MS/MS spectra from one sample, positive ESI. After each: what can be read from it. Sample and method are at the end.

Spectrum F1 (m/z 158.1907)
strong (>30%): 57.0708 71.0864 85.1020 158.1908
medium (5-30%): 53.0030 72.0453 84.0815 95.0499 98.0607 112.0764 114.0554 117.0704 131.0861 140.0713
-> Ion formula C10H24N+; adduct and structure open. Retention time: 15.9 min.
Fragment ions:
  158.1908 = C10H24N+ precursor
  85.1020 = C6H13+ loss of C4H11N
  71.0864 = C5H11+ loss of C5H13N
  57.0708 = C4H9+ loss of C6H15N

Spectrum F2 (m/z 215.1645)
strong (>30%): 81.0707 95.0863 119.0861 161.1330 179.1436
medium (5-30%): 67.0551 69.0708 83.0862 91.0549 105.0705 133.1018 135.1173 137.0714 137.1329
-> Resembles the [M+H]+ spectrum of 12-Hydroxy lauric acid (O=C(O)CCCCCCCCCCCO, m/z 217.1798); the precursor differs by -H2. 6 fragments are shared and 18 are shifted. Formula C12H22O3, [M+H]+. The link is tentative. Retention time: 16.2 min.
Fragment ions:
  179.1436 = C12H19O+ loss of 2 H2O
  161.1330 = C12H17+ loss of 3 H2O
  137.1329 = C10H17+ loss of C2H6O3
  135.1173 = C10H15+ loss of C2H8O3
  133.1018 = C10H13+ loss of C2H10O3
  119.0861 = C9H11+ loss of C3H12O3
  105.0705 = C8H9+ loss of C4H14O3
  95.0863 = C7H11+ loss of C5H12O3
  91.0549 = C7H7+ loss of C5H16O3
  83.0862 = C6H11+ loss of C6H12O3
  81.0707 = C6H9+ loss of C6H14O3
  69.0708 = C5H9+ loss of C7H14O3
  67.0551 = C5H7+ loss of C7H16O3

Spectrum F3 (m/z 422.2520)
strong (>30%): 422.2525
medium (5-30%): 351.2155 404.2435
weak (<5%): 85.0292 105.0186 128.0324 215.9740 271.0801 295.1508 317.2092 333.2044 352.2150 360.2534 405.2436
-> Ion C21H37NNaO6+, likely [M+Na]+ of C21H37NO6; structure open. Retention time: 16.2 min.
Fragment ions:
  422.2525 = C21H37NNaO6+ precursor
  404.2435 = C21H35NNaO5+ loss of H2O
  360.2534 = C20H35NNaO3+ loss of CH2O3
  351.2155 = C18H32NaO5+ loss of C3H5NO
  128.0324 = C3H7NNaO3+
  105.0186 = C3H5O4+
  85.0292 = C4H5O2+

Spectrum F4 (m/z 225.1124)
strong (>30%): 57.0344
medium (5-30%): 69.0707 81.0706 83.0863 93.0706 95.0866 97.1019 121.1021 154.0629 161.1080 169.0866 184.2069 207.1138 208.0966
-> Ion C12H17O4+, likely [M+H]+ of C12H16O4; structure open. Retention time: 16.3 min.
Fragment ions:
  169.0866 = C9H13O3+ loss of C3H4O
  154.0629 = C8H10O3+•
  121.1021 = C9H13+ loss of C3H4O4
  97.1019 = C7H13+ loss of C5H4O4
  95.0866 = C7H11+ loss of C5H6O4
  93.0706 = C7H9+ loss of C5H8O4
  83.0863 = C6H11+ loss of C6H6O4
  81.0706 = C6H9+ loss of C6H8O4
  69.0707 = C5H9+ loss of C7H8O4
  57.0344 = C3H5O+ loss of C9H12O3

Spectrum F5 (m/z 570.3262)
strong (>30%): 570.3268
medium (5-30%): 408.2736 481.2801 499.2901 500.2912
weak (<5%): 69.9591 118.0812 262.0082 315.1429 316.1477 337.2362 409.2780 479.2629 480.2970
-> Ion C27H49NNaO10+, likely [M+Na]+ of C27H49NO10; structure open. Retention time: 16.3 min.
Fragment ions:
  570.3268 = C27H49NNaO10+ precursor
  499.2901 = C24H44NaO9+ loss of C3H5NO
  481.2801 = C24H42NaO8+ loss of C3H7NO2
  479.2629 = C24H40NaO8+ loss of C3H9NO2
  408.2736 = C21H39NNaO5+ loss of C6H10O5
  337.2362 = C18H34NaO4+
  315.1429 = C13H24NaO7+

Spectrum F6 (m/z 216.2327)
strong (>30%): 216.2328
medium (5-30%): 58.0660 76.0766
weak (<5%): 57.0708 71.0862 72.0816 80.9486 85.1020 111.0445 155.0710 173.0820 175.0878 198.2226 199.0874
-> Ion C13H30NO+, likely [M+H]+ of C13H29NO; structure open. Retention time: 16.3 min.
Fragment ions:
  216.2328 = C13H30NO+ precursor
  198.2226 = C13H28N+ loss of H2O
  85.1020 = C6H13+ loss of C7H17NO
  76.0766 = C3H10NO+ loss of C10H20
  72.0816 = C4H10N+ loss of C9H20O
  71.0862 = C5H11+ loss of C8H19NO
  58.0660 = C3H8N+ loss of C10H22O
  57.0708 = C4H9+ loss of C9H21NO

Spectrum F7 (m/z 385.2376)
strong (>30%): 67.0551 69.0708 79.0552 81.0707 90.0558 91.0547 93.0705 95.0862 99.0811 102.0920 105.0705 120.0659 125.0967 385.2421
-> Ion formula C24H33O4+; adduct and structure open. Retention time: 16.4 min.
Fragment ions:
  385.2421 = C24H33O4+ precursor
  125.0967 = C8H13O+
  105.0705 = C8H9+
  99.0811 = C6H11O+
  95.0862 = C7H11+
  93.0705 = C7H9+
  91.0547 = C7H7+
  81.0707 = C6H9+
  79.0552 = C6H7+
  69.0708 = C5H9+
  67.0551 = C5H7+

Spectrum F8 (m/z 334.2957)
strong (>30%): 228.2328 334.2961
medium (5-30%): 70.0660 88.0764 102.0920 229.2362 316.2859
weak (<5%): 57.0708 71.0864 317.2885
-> Ion C18H40NO4+, likely [M+H]+ of C18H39NO4; structure open. Class: Organonitrogen compounds. Retention time: 16.4 min.
Fragment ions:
  334.2961 = C18H40NO4+ precursor
  316.2859 = C18H38NO3+ loss of H2O
  228.2328 = C14H30NO+ loss of C4H10O3
  102.0920 = C5H12NO+
  88.0764 = C4H10NO+
  70.0660 = C4H8N+
  57.0708 = C4H9+
Chance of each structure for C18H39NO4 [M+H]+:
  0.17 CCCCCCCCCCN(CCO)CCOCCOCCO (in silico)
  0.83 none of these

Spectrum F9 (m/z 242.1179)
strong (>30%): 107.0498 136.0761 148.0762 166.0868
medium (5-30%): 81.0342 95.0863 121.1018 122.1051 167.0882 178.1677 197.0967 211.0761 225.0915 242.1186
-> Ion formula C15H16NO2+; adduct and structure open. Retention time: 16.4 min.
Fragment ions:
  242.1186 = C15H16NO2+ precursor
  225.0915 = C15H13O2+ loss of NH3
  211.0761 = C14H11O2+ loss of CH5N
  197.0967 = C14H13O+ loss of CH3NO
  166.0868 = C9H12NO2+ loss of C6H4
  148.0762 = C9H10NO+ loss of C6H6O
  136.0761 = C8H10NO+ loss of C7H6O
  121.1018 = C9H13+ loss of C6H3NO2
  107.0498 = C7H7O+ loss of C8H9NO
  95.0863 = C7H11+ loss of C8H5NO2
  81.0342 = C5H5O+ loss of C10H11NO

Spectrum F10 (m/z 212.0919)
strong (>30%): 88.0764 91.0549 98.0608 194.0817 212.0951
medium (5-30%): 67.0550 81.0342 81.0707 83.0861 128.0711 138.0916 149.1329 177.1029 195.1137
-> No annotation. Retention time: 16.4 min.

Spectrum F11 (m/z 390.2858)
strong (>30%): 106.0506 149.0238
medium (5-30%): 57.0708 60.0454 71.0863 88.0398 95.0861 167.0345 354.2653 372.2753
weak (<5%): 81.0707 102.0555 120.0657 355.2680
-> Ion C20H40NO6+, likely [M+H]+ of C20H39NO6; structure open. Retention time: 16.5 min.
Fragment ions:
  372.2753 = C20H38NO5+ loss of H2O
  354.2653 = C20H36NO4+ loss of 2 H2O
  167.0345 = C8H7O4+
  149.0238 = C8H5O3+
  120.0657 = C4H10NO3+
  106.0506 = C3H8NO3+
  95.0861 = C7H11+
  88.0398 = C3H6NO2+
  71.0863 = C5H11+
  60.0454 = C2H6NO+
  57.0708 = C4H9+

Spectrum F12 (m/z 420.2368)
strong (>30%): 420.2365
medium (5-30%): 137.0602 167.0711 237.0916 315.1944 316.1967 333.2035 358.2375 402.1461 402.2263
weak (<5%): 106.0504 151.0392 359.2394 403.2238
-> Ion C21H35NNaO6+, likely [M+Na]+ of C21H35NO6; structure open. Retention time: 16.5 min.
Fragment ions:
  420.2365 = C21H35NNaO6+ precursor
  402.2263 = C21H33NNaO5+ loss of H2O
  358.2375 = C20H33NNaO3+ loss of CH2O3
  315.1944 = C18H28NaO3+ loss of C3H7NO3
  167.0711 = C9H11O3+
  151.0392 = C8H7O3+
  137.0602 = C8H9O2+
  106.0504 = C3H8NO3+

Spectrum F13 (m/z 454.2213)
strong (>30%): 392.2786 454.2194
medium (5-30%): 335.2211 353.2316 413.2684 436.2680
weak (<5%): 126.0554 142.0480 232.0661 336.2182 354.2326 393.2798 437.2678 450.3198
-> Not annotated. Retention time: 16.6 min.

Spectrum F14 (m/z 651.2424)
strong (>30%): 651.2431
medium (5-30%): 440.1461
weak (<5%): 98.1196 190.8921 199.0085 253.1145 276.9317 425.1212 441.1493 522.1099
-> No confident match or formula. Retention time: 16.6 min.

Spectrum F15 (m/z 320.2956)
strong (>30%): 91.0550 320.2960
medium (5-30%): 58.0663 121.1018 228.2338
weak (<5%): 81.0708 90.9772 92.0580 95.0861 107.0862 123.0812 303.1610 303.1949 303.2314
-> Ion C21H38NO+, likely [M]+ of C21H38NO; structure open. Retention time: 16.7 min.
Fragment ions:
  320.2960 = C21H38NO+ precursor
  228.2338 = C14H30NO+ loss of C7H8
  123.0812 = C8H11O+ loss of C13H27N
  121.1018 = C9H13+ loss of C12H25NO
  107.0862 = C8H11+
  95.0861 = C7H11+
  91.0550 = C7H7+
  81.0708 = C6H9+
  58.0663 = C3H8N+
Chance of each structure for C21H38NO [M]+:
  0.45 benzyl-(12-hydroxydodecyl)-dimethylazanium, C[N+](C)(CCCCCCCCCCCCO)Cc1ccccc1
  0.55 none of these

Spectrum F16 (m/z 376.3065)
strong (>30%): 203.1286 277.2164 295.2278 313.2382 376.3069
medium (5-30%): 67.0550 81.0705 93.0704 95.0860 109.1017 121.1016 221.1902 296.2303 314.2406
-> Ion C20H42NO5+, likely [M+NH4]+ of C20H38O5; structure open. Retention time: 16.8 min.
Fragment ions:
  376.3069 = C20H42NO5+ precursor
  313.2382 = C18H33O4+ loss of C2H9NO
  295.2278 = C18H31O3+ loss of C2H11NO2
  203.1286 = C10H19O4+ loss of C10H23NO
  121.1016 = C9H13+
  109.1017 = C8H13+
  95.0860 = C7H11+
  93.0704 = C7H9+
  81.0705 = C6H9+
  67.0550 = C5H7+
Chance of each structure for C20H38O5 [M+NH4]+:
  0.31 10-(10-hydroxydecoxy)-10-oxodecanoic acid, O=C(O)CCCCCCCCC(=O)OCCCCCCCCCCO
  0.03 14-(6-hydroxyhexoxy)-14-oxotetradecanoic acid, O=C(O)CCCCCCCCCCCCC(=O)OCCCCCCO
  0.66 none of these

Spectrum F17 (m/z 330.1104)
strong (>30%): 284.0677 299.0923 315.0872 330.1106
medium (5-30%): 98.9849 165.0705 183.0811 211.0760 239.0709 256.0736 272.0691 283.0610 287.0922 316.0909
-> No confident match or formula. Retention time: 16.8 min.

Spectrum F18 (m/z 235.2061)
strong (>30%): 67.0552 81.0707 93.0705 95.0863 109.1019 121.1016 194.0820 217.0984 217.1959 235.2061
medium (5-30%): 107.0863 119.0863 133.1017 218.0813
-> Ion formula C16H27O+; adduct and structure open. Retention time: 16.8 min.
Fragment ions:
  235.2061 = C16H27O+ precursor
  217.1959 = C16H25+ loss of H2O
  133.1017 = C10H13+ loss of C6H14O
  121.1016 = C9H13+ loss of C7H14O
  119.0863 = C9H11+ loss of C7H16O
  109.1019 = C8H13+ loss of C8H14O
  107.0863 = C8H11+ loss of C8H16O
  95.0863 = C7H11+ loss of C9H16O
  93.0705 = C7H9+ loss of C9H18O
  81.0707 = C6H9+ loss of C10H18O
  67.0552 = C5H7+ loss of C11H20O

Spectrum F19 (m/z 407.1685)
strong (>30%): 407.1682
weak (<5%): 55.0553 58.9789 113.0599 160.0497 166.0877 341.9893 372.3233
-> Unknown. Retention time: 16.9 min.

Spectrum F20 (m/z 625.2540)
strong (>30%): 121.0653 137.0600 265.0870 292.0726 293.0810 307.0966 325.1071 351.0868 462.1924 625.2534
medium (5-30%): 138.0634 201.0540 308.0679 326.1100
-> No annotation. Retention time: 17.0 min.

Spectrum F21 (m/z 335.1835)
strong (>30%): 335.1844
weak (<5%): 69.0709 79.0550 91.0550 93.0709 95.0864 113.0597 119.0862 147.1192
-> Ion formula C17H28NaO5+; adduct and structure open. This ion alone may not settle the call. Retention time: 17.1 min.
Fragment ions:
  335.1844 = C17H28NaO5+ precursor
  119.0862 = C9H11+
  113.0597 = C6H9O2+
  95.0864 = C7H11+
  93.0709 = C7H9+
  91.0550 = C7H7+
  79.0550 = C6H7+
  69.0709 = C5H9+

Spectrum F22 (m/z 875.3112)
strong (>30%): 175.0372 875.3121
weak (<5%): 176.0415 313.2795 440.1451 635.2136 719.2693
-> No confident match or formula. Retention time: 17.1 min.

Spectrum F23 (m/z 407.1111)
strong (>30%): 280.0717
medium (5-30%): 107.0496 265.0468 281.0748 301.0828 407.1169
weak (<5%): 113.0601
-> No confident match or formula. Retention time: 17.1 min.

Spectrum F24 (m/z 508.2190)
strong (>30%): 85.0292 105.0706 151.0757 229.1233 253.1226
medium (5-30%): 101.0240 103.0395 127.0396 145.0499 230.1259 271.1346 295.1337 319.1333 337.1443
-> Ion C25H34NO10+, likely [M+NH4]+ of C25H30O10; structure open. Retention time: 17.2 min.
Fragment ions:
  295.1337 = C19H19O3+
  271.1346 = C17H19O3+
  229.1233 = C15H17O2+
  151.0757 = C9H11O2+
  145.0499 = C6H9O4+
  127.0396 = C6H7O3+
  105.0706 = C8H9+
  103.0395 = C4H7O3+
  101.0240 = C4H5O3+
  85.0292 = C4H5O2+

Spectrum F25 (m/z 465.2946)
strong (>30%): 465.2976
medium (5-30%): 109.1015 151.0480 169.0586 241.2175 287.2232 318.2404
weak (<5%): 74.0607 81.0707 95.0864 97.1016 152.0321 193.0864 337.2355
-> Ion C23H42N2NaO6+, likely [M+Na]+ of C23H42N2O6; structure open. Class: Carboxylic acids and derivatives. Retention time: 17.3 min.
Fragment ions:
  465.2976 = C23H42N2NaO6+ precursor
  337.2355 = C15H33N2O6+ loss of C8H9Na
  287.2232 = C16H31O4+ loss of C7H11N2NaO2
  241.2175 = C15H29O2+
  193.0864 = C11H13O3+
  169.0586 = C5H10N2NaO3+
  152.0321 = C5H7NNaO3+
  151.0480 = C5H8N2NaO2+
  109.1015 = C8H13+
  97.1016 = C7H13+
  95.0864 = C7H11+
  81.0707 = C6H9+
  74.0607 = C3H8NO+

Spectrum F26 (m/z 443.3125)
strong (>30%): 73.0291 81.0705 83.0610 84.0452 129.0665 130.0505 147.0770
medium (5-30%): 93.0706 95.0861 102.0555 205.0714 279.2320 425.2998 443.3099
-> Ion C23H43N2O6+, likely [M+H]+ of C23H42N2O6; structure open. Retention time: 17.3 min.
Fragment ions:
  443.3099 = C23H43N2O6+ precursor
  205.0714 = C8H13O6+
  147.0770 = C5H11N2O3+
  130.0505 = C5H8NO3+
  129.0665 = C5H9N2O2+
  102.0555 = C4H8NO2+
  95.0861 = C7H11+
  93.0706 = C7H9+
  84.0452 = C4H6NO+
  83.0610 = C4H7N2+
  81.0705 = C6H9+
  73.0291 = C3H5O2+

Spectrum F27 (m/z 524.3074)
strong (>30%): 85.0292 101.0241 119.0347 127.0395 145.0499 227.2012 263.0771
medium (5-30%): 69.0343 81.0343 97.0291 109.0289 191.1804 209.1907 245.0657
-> Ion C24H46NO11+, likely [M+NH4]+ of C24H42O11; structure open. Retention time: 17.4 min.
Fragment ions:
  263.0771 = C10H15O8+
  227.2012 = C14H27O2+
  209.1907 = C14H25O+
  191.1804 = C14H23+
  145.0499 = C6H9O4+
  127.0395 = C6H7O3+
  119.0347 = C4H7O4+
  109.0289 = C6H5O2+
  101.0241 = C4H5O3+
  97.0291 = C5H5O2+
  85.0292 = C4H5O2+
  81.0343 = C5H5O+
  69.0343 = C4H5O+

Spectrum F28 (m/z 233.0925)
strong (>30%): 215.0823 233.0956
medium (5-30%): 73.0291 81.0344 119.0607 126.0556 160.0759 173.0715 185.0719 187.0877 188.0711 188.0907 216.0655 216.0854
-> Unassigned. Retention time: 17.4 min.

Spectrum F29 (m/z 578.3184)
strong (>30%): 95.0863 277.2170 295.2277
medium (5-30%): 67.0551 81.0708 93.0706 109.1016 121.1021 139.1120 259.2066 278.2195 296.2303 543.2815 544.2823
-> Ion C27H48NO12+, likely [M+NH4]+ of C27H44O12; structure open. Retention time: 17.5 min.
Fragment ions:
  543.2815 = C27H43O11+ loss of H2O + NH3
  295.2277 = C18H31O3+
  277.2170 = C18H29O2+
  259.2066 = C18H27O+
  139.1120 = C9H15O+
  121.1021 = C9H13+
  109.1016 = C8H13+
  95.0863 = C7H11+
  93.0706 = C7H9+
  81.0708 = C6H9+
  67.0551 = C5H7+

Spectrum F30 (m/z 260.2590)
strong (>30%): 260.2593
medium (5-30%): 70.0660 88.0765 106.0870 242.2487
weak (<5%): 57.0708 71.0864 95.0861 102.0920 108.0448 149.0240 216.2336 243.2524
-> Ion formula C15H34NO2+; adduct and structure open. Retention time: 17.7 min.
Fragment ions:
  260.2593 = C15H34NO2+ precursor
  242.2487 = C15H32NO+ loss of H2O
  216.2336 = C13H30NO+ loss of C2H4O
  95.0861 = C7H11+ loss of C8H23NO2
  71.0864 = C5H11+ loss of C10H23NO2
  57.0708 = C4H9+

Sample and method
Sample origin: Cyrtopodium glutiniferum
MS platform: Q Exactive Plus
Preparation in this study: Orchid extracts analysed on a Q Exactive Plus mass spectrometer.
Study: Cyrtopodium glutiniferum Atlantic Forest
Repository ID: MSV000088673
